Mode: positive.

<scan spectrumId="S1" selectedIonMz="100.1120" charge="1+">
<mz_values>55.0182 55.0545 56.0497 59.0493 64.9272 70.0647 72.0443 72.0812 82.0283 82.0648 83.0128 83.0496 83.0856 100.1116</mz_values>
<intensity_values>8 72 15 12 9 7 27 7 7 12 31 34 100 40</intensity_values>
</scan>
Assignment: C6H14N+; most likely C6H13N as [M+H]+. No structure assigned. Likely class: Organonitrogen compounds. (p = 0.98). Retention 0.1 min.
Structure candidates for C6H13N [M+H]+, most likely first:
Cyclohexylamine, NC1CCCCC1: 40%
other: 60%

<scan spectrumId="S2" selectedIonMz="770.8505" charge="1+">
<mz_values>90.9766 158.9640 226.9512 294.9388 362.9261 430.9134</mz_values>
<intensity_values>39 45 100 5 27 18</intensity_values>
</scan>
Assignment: No annotation. Retention 0.5 min.

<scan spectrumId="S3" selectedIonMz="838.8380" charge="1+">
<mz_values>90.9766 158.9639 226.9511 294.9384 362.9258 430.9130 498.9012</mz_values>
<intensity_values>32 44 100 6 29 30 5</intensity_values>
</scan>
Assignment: No confident match or formula. Retention 0.5 min.

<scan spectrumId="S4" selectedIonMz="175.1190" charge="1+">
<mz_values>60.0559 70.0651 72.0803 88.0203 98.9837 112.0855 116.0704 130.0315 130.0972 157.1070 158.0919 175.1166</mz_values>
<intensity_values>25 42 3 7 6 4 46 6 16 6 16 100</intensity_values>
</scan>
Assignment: Neutral formula C6H14N4O2 ([M+H]+); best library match Arginine, SMILES NC(N)=NCCCC(N)C(=O)O. A positional isomer or stereoisomer could give the same spectrum. Retention 0.6 min.

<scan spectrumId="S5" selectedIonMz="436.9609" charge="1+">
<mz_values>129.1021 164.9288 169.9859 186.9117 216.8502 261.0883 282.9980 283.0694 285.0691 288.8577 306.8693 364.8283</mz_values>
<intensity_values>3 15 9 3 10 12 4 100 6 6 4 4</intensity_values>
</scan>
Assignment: Unassigned. Retention 0.6 min.

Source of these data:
Organism or sample type: Mus musculus
Acquired on: Q Exactive HF
Material: pancreatic islets
Dataset: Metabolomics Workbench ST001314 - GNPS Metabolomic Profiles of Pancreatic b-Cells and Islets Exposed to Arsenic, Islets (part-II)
